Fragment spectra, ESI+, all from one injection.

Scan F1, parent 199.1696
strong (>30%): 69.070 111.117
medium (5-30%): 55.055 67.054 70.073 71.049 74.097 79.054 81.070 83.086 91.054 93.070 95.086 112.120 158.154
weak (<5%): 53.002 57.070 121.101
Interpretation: Ion formula C12H23O2+; adduct and structure open. (p = 1.00). tR 238 s. CE 53.
Possible structures for C12H24O3 [M+H-H2O]+ (probability): CC(C)C(=O)OCC(C)(C)C(O)C(C)C, p=0.16; something else, p=0.84
Peak formulas, by exact mass: 55.055: C4H7+; 57.070: C4H9+; 67.054: C5H7+; 69.070: C5H9+; 71.049: C4H7O+; 79.054: C6H7+; 81.070: C6H9+; 83.086: C6H11+; 91.054: C7H7+; 93.070: C7H9+; 95.086: C7H11+; 111.117: C8H15+; 121.101: C9H13+

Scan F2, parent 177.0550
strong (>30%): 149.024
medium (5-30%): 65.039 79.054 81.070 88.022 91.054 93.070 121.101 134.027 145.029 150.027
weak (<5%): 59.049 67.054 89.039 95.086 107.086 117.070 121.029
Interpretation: Ion formula C10H9O3+; adduct and structure open. (p = 0.98). tR 239 s. CE 53.
Peak formulas, by exact mass: 65.039: C5H5+; 79.054: C6H7+; 89.039: C7H5+; 91.054: C7H7+; 93.070: C7H9+; 121.029: C7H5O2+; 145.029: C9H5O2+; 149.024: C8H5O3+

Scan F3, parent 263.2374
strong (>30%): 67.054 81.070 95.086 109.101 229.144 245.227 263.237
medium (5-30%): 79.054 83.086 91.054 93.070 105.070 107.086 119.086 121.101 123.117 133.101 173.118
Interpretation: Ion formula C18H31O+; adduct and structure open. Class: Fatty Acyls. (p = 1.00). tR 239 s. CE 53.
Peak formulas, by exact mass: 67.054: C5H7+; 79.054: C6H7+; 81.070: C6H9+; 83.086: C6H11+; 91.054: C7H7+; 93.070: C7H9+; 95.086: C7H11+; 105.070: C8H9+; 107.086: C8H11+; 109.101: C8H13+; 119.086: C9H11+; 121.101: C9H13+; 123.117: C9H15+; 133.101: C10H13+; 245.227: C18H29+; 263.237: C18H31O+ precursor

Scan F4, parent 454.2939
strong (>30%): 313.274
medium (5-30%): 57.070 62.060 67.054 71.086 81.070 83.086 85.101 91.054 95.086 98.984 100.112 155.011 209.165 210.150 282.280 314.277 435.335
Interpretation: Fragments are those of a lysophosphatidylethanolamine. Mass fits LPE 16:0, C21H44NO7P, as [M+H]+. tR 240 s. CE 53.
Peak formulas, by exact mass: 57.070: C4H9+; 62.060: C2H8NO+; 67.054: C5H7+; 71.086: C5H11+; 81.070: C6H9+; 83.086: C6H11+; 85.101: C6H13+; 91.054: C7H7+; 95.086: C7H11+; 98.984: H4O4P+; 100.112: C6H14N+; 155.011: C3H8O5P+; 210.150: C12H20NO2+; 282.280: C18H36NO+; 313.274: C19H37O3+

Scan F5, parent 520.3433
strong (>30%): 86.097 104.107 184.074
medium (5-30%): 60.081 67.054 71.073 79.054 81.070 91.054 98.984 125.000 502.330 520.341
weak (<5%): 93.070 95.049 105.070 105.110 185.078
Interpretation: Likely formula C26H50NO7P ([M+H]+, ion C26H51NO7P+). Class: Glycerophospholipids. (p = 0.94). tR 241 s. CE 53.
Peak formulas, by exact mass: 60.081: C3H10N+; 67.054: C5H7+; 79.054: C6H7+; 81.070: C6H9+; 86.097: C5H12N+; 91.054: C7H7+; 93.070: C7H9+; 95.049: C6H7O+; 98.984: H4O4P+; 104.107: C5H14NO+; 105.070: C8H9+; 125.000: C2H6O4P+; 184.074: C5H15NO4P+; 502.330: C26H49NO6P+; 520.341: C26H51NO7P+ precursor

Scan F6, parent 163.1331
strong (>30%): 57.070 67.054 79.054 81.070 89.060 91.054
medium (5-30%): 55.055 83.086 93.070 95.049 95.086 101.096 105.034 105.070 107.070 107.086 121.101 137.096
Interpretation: Ion formula C8H19O3+; adduct and structure open. (p = 0.99). tR 243 s. CE 53.
Possible structures for C8H18O3 [M+H]+ (probability): CC(O)CCOCCC(C)O, p=0.16; 1-methoxy-3-[(2-methylpropan-2-yl)oxy]propan-2-ol, COCC(O)COC(C)(C)C, p=0.08; something else, p=0.76
Peak formulas, by exact mass: 55.055: C4H7+; 57.070: C4H9+; 67.054: C5H7+; 79.054: C6H7+; 81.070: C6H9+; 83.086: C6H11+; 89.060: C4H9O2+; 93.070: C7H9+; 95.086: C7H11+; 101.096: C6H13O+; 107.070: C4H11O3+

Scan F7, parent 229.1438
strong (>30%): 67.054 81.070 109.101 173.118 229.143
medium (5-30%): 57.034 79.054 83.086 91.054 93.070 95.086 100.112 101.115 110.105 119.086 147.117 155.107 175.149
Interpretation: Likely formula C12H20O4 ([M+H]+, ion C12H21O4+). (p = 0.93). tR 244 s. CE 53.
Peak formulas, by exact mass: 57.034: C3H5O+; 67.054: C5H7+; 79.054: C6H7+; 81.070: C6H9+; 83.086: C6H11+; 91.054: C7H7+; 93.070: C7H9+; 95.086: C7H11+; 109.101: C8H13+; 119.086: C9H11+; 147.117: C11H15+; 155.107: C9H15O2+; 173.118: C9H17O3+; 229.143: C12H21O4+ precursor

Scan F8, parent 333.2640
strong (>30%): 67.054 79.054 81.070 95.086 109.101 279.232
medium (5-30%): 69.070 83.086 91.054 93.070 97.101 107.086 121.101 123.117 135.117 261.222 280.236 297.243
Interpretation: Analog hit: 13,14-dihydro Prostaglandin F1-alpha | CCCCCC(O)CCC1C(O)CC(O)C1CCCCCCC(=O)O | [M+H]+ | delta -26.0157 | -C2H2. So [M+H]+ of C18H36O5. Likely change: C2H2 fewer. The link is tentative. tR 244 s. CE 53.
Peak formulas, by exact mass: 67.054: C5H7+; 69.070: C5H9+; 79.054: C6H7+; 81.070: C6H9+; 83.086: C6H11+; 91.054: C7H7+; 93.070: C7H9+; 95.086: C7H11+; 97.101: C7H13+; 107.086: C8H11+; 109.101: C8H13+; 121.101: C9H13+; 123.117: C9H15+; 135.117: C10H15+; 261.222: C18H29O+; 279.232: C18H31O2+; 297.243: C18H33O3+

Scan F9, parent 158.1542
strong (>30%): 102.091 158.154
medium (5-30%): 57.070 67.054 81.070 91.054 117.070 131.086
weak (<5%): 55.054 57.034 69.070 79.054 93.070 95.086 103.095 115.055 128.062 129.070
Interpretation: Ion formula C9H20NO+; adduct and structure open. (p = 0.99). tR 246 s. CE 53.
Peak formulas, by exact mass: 55.054: C4H7+; 57.034: C3H5O+; 57.070: C4H9+; 67.054: C5H7+; 69.070: C5H9+; 79.054: C6H7+; 81.070: C6H9+; 95.086: C7H11+; 102.091: C5H12NO+; 158.154: C9H20NO+ precursor

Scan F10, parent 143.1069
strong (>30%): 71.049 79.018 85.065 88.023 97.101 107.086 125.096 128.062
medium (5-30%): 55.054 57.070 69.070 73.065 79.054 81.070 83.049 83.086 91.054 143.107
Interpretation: Likely formula C8H14O2 ([M+H]+, ion C8H15O2+). (p = 0.85). tR 247 s. CE 53.
Peak formulas, by exact mass: 55.054: C4H7+; 57.070: C4H9+; 69.070: C5H9+; 71.049: C4H7O+; 73.065: C4H9O+; 79.054: C6H7+; 81.070: C6H9+; 83.049: C5H7O+; 83.086: C6H11+; 85.065: C5H9O+; 91.054: C7H7+; 97.101: C7H13+; 107.086: C8H11+; 125.096: C8H13O+; 143.107: C8H15O2+ precursor

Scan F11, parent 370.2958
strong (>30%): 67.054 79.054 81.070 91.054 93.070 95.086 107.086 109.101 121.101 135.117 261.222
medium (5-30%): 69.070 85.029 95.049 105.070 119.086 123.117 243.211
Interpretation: Ion formula C21H40NO4+; adduct and structure open. (p = 1.00). tR 249 s. CE 53.
Peak formulas, by exact mass: 67.054: C5H7+; 69.070: C5H9+; 79.054: C6H7+; 81.070: C6H9+; 85.029: C4H5O2+; 91.054: C7H7+; 93.070: C7H9+; 95.049: C6H7O+; 95.086: C7H11+; 105.070: C8H9+; 107.086: C8H11+; 109.101: C8H13+; 119.086: C9H11+; 121.101: C9H13+; 123.117: C9H15+; 135.117: C10H15+; 243.211: C18H27+; 261.222: C18H29O+

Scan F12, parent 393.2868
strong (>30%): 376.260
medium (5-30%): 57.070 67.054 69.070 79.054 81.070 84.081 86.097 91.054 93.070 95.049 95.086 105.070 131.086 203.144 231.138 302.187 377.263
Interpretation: Level 4: C21H36N4O3 | [M+H]+. tR 249 s. CE 53.
Peak formulas, by exact mass: 57.070: C4H9+; 67.054: C5H7+; 69.070: C5H9+; 79.054: C6H7+; 81.070: C6H9+; 84.081: C5H10N+; 86.097: C5H12N+; 91.054: C7H7+; 93.070: C7H9+; 95.049: C6H7O+; 95.086: C7H11+; 105.070: C8H9+; 131.086: C10H11+; 203.144: C14H19O+; 231.138: C15H19O2+; 376.260: C21H34N3O3+

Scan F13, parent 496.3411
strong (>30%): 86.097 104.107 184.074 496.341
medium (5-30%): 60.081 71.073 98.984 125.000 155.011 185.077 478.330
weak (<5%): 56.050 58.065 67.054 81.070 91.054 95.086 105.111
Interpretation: Lipid: LPC 16:0 (C24H50NO7P, [M+H]+). The spectrum gives chain length, not branching or attachment site. tR 253 s. CE 53.
Peak formulas, by exact mass: 60.081: C3H10N+; 86.097: C5H12N+; 98.984: H4O4P+; 104.107: C5H14NO+; 125.000: C2H6O4P+; 155.011: C3H8O5P+; 184.074: C5H15NO4P+; 478.330: C24H49NO6P+; 496.341: C24H51NO7P+ precursor

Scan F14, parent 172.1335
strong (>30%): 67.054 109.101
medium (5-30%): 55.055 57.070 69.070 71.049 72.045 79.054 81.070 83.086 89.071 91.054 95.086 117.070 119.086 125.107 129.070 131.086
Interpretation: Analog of FA 9:2; mass difference +17.0265, +H3N. That gives C9H18NO2+. Treat the relationship as a lead only. tR 256 s. CE 53.
Peak formulas, by exact mass: 55.055: C4H7+; 57.070: C4H9+; 67.054: C5H7+; 69.070: C5H9+; 71.049: C4H7O+; 79.054: C6H7+; 81.070: C6H9+; 83.086: C6H11+; 91.054: C7H7+; 95.086: C7H11+; 109.101: C8H13+; 119.086: C9H11+

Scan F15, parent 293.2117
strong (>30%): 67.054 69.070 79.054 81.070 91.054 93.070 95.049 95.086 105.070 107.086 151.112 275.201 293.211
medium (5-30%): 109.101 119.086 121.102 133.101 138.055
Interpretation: Ion formula C18H29O3+; adduct and structure open. (p = 0.99). tR 257 s. CE 53.
Peak formulas, by exact mass: 67.054: C5H7+; 69.070: C5H9+; 79.054: C6H7+; 81.070: C6H9+; 91.054: C7H7+; 93.070: C7H9+; 95.049: C6H7O+; 95.086: C7H11+; 105.070: C8H9+; 107.086: C8H11+; 109.101: C8H13+; 119.086: C9H11+; 121.102: C9H13+; 133.101: C10H13+; 151.112: C10H15O+; 275.201: C18H27O2+; 293.211: C18H29O3+ precursor

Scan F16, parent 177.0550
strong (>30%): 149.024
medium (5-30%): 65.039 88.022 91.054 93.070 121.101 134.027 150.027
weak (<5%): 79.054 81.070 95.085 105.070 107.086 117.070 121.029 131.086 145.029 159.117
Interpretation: Ion formula C10H9O3+; adduct and structure open. (p = 0.99). tR 260 s. CE 53.
Peak formulas, by exact mass: 65.039: C5H5+; 79.054: C6H7+; 91.054: C7H7+; 93.070: C7H9+; 121.029: C7H5O2+; 149.024: C8H5O3+

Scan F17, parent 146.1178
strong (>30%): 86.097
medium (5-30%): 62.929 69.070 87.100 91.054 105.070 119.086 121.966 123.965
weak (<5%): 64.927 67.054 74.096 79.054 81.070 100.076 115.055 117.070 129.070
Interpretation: Ion formula C7H16NO2+; adduct and structure open. (p = 0.97). tR 264 s. CE 53.
Peak formulas, by exact mass: 69.070: C5H9+; 86.097: C5H12N+

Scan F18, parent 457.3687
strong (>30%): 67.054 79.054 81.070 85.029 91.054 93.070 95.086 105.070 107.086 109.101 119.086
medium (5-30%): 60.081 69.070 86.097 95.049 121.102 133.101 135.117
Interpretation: Precursor ion composition C30H49O3+; no structure assigned. tR 267 s. CE 53.
Peak formulas, by exact mass: 67.054: C5H7+; 69.070: C5H9+; 79.054: C6H7+; 81.070: C6H9+; 85.029: C4H5O2+; 91.054: C7H7+; 93.070: C7H9+; 95.049: C6H7O+; 95.086: C7H11+; 105.070: C8H9+; 107.086: C8H11+; 109.101: C8H13+; 119.086: C9H11+; 121.102: C9H13+; 133.101: C10H13+; 135.117: C10H15+

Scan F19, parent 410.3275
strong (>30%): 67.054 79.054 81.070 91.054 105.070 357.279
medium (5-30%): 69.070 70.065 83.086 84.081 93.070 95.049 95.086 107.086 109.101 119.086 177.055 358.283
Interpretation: Tentative composition C24H44NO4+. (p = 0.83). tR 267 s. CE 53.
Peak formulas, by exact mass: 67.054: C5H7+; 69.070: C5H9+; 79.054: C6H7+; 81.070: C6H9+; 83.086: C6H11+; 91.054: C7H7+; 93.070: C7H9+; 95.049: C6H7O+; 95.086: C7H11+; 105.070: C8H9+; 107.086: C8H11+; 109.101: C8H13+; 119.086: C9H11+; 177.055: C10H9O3+; 357.279: C24H37O2+

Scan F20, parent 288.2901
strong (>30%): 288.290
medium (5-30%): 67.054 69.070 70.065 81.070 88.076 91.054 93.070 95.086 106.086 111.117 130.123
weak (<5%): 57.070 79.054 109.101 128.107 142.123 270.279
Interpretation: Tentative composition C17H38NO2+. (p = 0.86). tR 269 s. CE 53.
Peak formulas, by exact mass: 57.070: C4H9+; 67.054: C5H7+; 69.070: C5H9+; 70.065: C4H8N+; 79.054: C6H7+; 81.070: C6H9+; 88.076: C4H10NO+; 93.070: C7H9+; 95.086: C7H11+; 106.086: C4H12NO2+; 109.101: C8H13+; 111.117: C8H15+; 128.107: C7H14NO+; 130.123: C7H16NO+; 142.123: C8H16NO+; 270.279: C17H36NO+; 288.290: C17H38NO2+ precursor

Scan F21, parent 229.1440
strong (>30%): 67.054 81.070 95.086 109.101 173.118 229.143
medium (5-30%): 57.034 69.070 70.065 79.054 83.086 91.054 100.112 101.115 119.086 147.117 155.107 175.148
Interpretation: Likely formula C12H20O4 ([M+H]+, ion C12H21O4+). (p = 0.92). tR 270 s. CE 53.
Peak formulas, by exact mass: 57.034: C3H5O+; 67.054: C5H7+; 69.070: C5H9+; 79.054: C6H7+; 81.070: C6H9+; 83.086: C6H11+; 91.054: C7H7+; 95.086: C7H11+; 109.101: C8H13+; 119.086: C9H11+; 147.117: C11H15+; 155.107: C9H15O2+; 173.118: C9H17O3+; 229.143: C12H21O4+ precursor

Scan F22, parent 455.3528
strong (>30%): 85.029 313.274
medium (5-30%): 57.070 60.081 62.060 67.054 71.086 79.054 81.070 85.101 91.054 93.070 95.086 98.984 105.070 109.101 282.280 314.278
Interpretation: Ion formula C30H47O3+; adduct and structure open. (p = 0.99). tR 271 s. CE 53.
Peak formulas, by exact mass: 57.070: C4H9+; 67.054: C5H7+; 71.086: C5H11+; 79.054: C6H7+; 81.070: C6H9+; 85.029: C4H5O2+; 85.101: C6H13+; 91.054: C7H7+; 93.070: C7H9+; 95.086: C7H11+; 105.070: C8H9+; 109.101: C8H13+; 313.274: C19H37O3+

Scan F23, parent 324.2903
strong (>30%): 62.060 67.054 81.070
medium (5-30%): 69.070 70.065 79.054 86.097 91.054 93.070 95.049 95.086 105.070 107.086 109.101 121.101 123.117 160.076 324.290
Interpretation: [M+H]+ of NAE 18:2, C20H37NO2 (rule-based lipid annotation). The chain is known only by its carbons and double bonds. tR 275 s. CE 53.
Peak formulas, by exact mass: 62.060: C2H8NO+; 67.054: C5H7+; 69.070: C5H9+; 70.065: C4H8N+; 79.054: C6H7+; 81.070: C6H9+; 91.054: C7H7+; 93.070: C7H9+; 95.049: C6H7O+; 95.086: C7H11+; 105.070: C8H9+; 107.086: C8H11+; 109.101: C8H13+; 121.101: C9H13+; 123.117: C9H15+; 324.290: C20H38NO2+ precursor

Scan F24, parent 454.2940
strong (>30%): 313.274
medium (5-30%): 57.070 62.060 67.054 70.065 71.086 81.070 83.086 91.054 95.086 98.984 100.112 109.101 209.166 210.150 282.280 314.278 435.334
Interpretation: lysophosphatidylethanolamine; LPE 16:0; C21H44NO7P; [M+H]+. tR 275 s. CE 53.
Peak formulas, by exact mass: 57.070: C4H9+; 62.060: C2H8NO+; 67.054: C5H7+; 70.065: C4H8N+; 71.086: C5H11+; 81.070: C6H9+; 83.086: C6H11+; 91.054: C7H7+; 95.086: C7H11+; 98.984: H4O4P+; 100.112: C6H14N+; 109.101: C8H13+; 210.150: C12H20NO2+; 282.280: C18H36NO+; 313.274: C19H37O3+

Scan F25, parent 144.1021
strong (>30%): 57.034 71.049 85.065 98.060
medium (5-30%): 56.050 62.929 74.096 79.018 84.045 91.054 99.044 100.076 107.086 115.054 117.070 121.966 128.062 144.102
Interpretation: Ion formula C7H14NO2+; adduct and structure open. (p = 0.97). tR 277 s. CE 53.
Peak formulas, by exact mass: 56.050: C3H6N+; 57.034: C3H5O+; 71.049: C4H7O+; 74.096: C4H12N+; 79.018: C5H3O+; 84.045: C4H6NO+; 85.065: C5H9O+; 91.054: C7H7+; 98.060: C5H8NO+; 99.044: C5H7O2+; 100.076: C5H10NO+; 144.102: C7H14NO2+ precursor

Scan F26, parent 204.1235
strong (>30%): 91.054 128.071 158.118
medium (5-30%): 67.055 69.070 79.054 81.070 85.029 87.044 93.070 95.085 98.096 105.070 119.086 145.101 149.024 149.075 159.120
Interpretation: Ion formula C9H18NO4+; adduct and structure open. Class: Carboxylic acids and derivatives. (p = 0.99). tR 278 s. CE 53.
Peak formulas, by exact mass: 67.055: C5H7+; 69.070: C5H9+; 79.054: C6H7+; 81.070: C6H9+; 85.029: C4H5O2+; 87.044: C4H7O2+; 91.054: C7H7+; 93.070: C7H9+; 95.085: C7H11+; 98.096: C6H12N+; 105.070: C8H9+; 128.071: C6H10NO2+; 158.118: C8H16NO2+

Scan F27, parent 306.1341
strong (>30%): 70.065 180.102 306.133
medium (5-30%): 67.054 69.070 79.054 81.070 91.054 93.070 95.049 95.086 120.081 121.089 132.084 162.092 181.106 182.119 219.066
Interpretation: Tentative composition C16H20NO5+. (p = 0.86). tR 279 s. CE 53.
Peak formulas, by exact mass: 67.054: C5H7+; 69.070: C5H9+; 70.065: C4H8N+; 79.054: C6H7+; 81.070: C6H9+; 91.054: C7H7+; 93.070: C7H9+; 95.049: C6H7O+; 95.086: C7H11+; 120.081: C8H10N+; 162.092: C10H12NO+; 180.102: C10H14NO2+; 219.066: C12H11O4+; 306.133: C16H20NO5+ precursor

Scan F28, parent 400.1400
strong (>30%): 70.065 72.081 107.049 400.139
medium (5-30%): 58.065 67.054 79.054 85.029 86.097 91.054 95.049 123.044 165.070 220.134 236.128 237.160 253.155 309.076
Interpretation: Ion C21H22NO7+; neutral C21H21NO7, RDBE 12; structure open. tR 279 s. CE 53.
Peak formulas, by exact mass: 58.065: C3H8N+; 67.054: C5H7+; 70.065: C4H8N+; 72.081: C4H10N+; 79.054: C6H7+; 85.029: C4H5O2+; 86.097: C5H12N+; 91.054: C7H7+; 95.049: C6H7O+; 107.049: C7H7O+; 123.044: C7H7O2+; 165.070: C13H9+; 220.134: C13H18NO2+; 236.128: C13H18NO3+; 309.076: C18H13O5+; 400.139: C21H22NO7+ precursor

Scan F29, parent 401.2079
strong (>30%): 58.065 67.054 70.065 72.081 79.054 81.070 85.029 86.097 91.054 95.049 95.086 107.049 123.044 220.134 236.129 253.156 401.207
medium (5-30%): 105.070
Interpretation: Likely formula C22H28N2O5 ([M+H]+, ion C22H29N2O5+). (p = 0.90). tR 279 s. CE 53.
Possible structures for C22H28N2O5 [M+H]+ (probability): O=C(CCc1ccc(O)cc1)NCCCCNC(=O)CCc1ccc(O)c(O)c1 (in silico), p=0.22; something else, p=0.78
Peak formulas, by exact mass: 58.065: C3H8N+; 67.054: C5H7+; 70.065: C4H8N+; 72.081: C4H10N+; 79.054: C6H7+; 81.070: C6H9+; 85.029: C4H5O2+; 86.097: C5H12N+; 91.054: C7H7+; 95.049: C6H7O+; 95.086: C7H11+; 105.070: C8H9+; 107.049: C7H7O+; 123.044: C7H7O2+; 220.134: C13H18NO2+; 236.129: C13H18NO3+; 253.156: C13H21N2O3+; 401.207: C22H29N2O5+ precursor

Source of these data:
Study organism: Mus musculus
MS platform: Thermo Q Exactive Orbitrap
This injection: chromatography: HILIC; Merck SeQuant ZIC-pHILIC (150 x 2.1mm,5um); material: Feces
Study: Human to mouse microbiota transfer model demonstrates disease-modifying effects of the short-chain fatty acid biotherapy modified microbiota
Accession: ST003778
